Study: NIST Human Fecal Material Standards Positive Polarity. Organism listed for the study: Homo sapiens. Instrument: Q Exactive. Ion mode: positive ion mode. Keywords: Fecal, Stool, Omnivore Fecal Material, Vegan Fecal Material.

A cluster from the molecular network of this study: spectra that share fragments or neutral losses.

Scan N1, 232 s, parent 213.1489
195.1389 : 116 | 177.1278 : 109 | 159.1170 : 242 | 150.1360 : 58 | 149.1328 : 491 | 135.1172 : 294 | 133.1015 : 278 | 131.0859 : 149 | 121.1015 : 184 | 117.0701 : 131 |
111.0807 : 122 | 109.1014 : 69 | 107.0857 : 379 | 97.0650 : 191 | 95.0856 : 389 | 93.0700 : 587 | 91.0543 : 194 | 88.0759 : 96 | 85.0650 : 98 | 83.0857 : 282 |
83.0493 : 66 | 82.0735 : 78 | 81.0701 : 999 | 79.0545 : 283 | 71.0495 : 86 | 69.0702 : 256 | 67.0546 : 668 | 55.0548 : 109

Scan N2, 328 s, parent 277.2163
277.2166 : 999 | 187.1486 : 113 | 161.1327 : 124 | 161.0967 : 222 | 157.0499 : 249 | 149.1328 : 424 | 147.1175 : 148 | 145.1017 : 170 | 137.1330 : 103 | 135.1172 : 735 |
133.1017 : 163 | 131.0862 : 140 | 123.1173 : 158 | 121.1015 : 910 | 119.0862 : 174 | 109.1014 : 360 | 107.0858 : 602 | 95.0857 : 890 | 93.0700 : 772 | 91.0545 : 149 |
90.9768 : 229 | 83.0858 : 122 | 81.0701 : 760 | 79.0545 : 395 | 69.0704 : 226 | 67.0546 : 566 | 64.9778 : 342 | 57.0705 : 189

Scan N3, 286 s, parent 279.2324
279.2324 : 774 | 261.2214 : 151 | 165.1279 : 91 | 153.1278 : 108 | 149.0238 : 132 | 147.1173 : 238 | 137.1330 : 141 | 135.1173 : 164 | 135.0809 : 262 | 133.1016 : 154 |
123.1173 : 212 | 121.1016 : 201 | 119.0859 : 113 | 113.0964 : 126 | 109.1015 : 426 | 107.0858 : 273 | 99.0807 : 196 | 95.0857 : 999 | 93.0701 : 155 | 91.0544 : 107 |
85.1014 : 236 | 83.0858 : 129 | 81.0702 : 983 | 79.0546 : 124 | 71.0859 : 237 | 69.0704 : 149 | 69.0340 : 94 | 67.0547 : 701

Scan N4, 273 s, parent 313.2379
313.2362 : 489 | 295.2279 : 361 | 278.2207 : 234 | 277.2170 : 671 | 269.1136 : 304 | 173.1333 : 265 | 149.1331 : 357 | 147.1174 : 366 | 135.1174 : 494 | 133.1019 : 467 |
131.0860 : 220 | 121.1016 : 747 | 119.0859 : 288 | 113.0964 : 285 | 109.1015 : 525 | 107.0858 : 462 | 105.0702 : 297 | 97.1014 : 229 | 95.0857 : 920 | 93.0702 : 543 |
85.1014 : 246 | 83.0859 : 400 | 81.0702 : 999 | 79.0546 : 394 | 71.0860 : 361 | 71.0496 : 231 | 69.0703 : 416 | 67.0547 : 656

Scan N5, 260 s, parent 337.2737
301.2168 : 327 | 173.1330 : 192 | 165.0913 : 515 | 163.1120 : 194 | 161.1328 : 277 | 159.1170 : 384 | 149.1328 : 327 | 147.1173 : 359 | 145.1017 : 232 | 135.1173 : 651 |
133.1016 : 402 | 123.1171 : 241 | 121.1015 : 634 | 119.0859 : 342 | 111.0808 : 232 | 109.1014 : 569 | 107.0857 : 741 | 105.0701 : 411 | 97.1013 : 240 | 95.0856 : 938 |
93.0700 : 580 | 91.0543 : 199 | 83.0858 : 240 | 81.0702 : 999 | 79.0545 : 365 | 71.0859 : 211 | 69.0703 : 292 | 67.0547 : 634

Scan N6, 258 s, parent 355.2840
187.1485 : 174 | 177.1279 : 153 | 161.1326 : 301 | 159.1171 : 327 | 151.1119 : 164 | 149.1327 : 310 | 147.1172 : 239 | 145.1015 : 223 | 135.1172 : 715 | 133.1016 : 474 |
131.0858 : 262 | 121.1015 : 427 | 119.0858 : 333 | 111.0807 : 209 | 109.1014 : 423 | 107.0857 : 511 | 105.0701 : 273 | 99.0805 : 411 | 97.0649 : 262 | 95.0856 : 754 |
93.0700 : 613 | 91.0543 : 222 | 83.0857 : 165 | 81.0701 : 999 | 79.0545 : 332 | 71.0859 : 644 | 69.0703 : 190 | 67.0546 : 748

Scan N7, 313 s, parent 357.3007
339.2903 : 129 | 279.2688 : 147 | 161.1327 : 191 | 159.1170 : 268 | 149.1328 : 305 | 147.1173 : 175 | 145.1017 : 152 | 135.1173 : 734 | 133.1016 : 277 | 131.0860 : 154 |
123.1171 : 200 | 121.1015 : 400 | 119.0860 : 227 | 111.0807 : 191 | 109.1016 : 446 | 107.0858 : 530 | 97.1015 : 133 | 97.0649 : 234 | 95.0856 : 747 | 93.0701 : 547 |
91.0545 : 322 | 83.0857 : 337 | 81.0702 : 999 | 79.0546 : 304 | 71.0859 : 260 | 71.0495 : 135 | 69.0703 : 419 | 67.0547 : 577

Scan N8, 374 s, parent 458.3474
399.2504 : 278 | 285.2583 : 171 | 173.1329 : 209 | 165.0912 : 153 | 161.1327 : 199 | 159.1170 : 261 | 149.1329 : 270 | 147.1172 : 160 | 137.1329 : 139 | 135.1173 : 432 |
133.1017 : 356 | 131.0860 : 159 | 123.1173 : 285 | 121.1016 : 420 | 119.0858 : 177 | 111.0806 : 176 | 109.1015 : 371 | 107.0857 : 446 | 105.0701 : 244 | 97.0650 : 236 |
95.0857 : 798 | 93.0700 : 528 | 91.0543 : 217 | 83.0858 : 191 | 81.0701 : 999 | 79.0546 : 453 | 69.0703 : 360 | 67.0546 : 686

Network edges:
N6 to N7: +2.0166, +H2
N4 to N7: +44.0627, +C3H8
N7 to N8: +101.0467, +C4H7NO2
N1 to N7: +144.1517, +C9H20O
N5 to N7: +20.0270, +H4O
N3 to N7: +78.0682, +C3H10O2
N2 to N7: +80.0844, +C3H12O2

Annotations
N7: Lipid MG 18:1 (C21H40O4, [M+H]+); chains and positions are not fixed.
N6: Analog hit: MG 18:3 | [M+H]+ | delta +2.0157 | +H2. That gives C21H38O4 ([M+H]+). Likely change: two more hydrogens (a reduced form). The link is tentative.
N4: The ion is C18H33O4+.
N8: Ion C25H48NO6+, likely [M+NH4]+ of C25H44O6; structure open.
N1: The ion is C12H21O3+.
N5: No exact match. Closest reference: FA 20:3 ([M+H]+ 307.2632), shifted by +30.0106 (+CH2O). Ion C21H37O3+, neutral C21H36O3. The link is tentative.
N3: The ion is C18H31O2+. Class: Fatty Acyls.
N2: Fragment formulas: 121.1015 C9H13+, 95.0857 C7H11+. The ion is C18H29O2+.
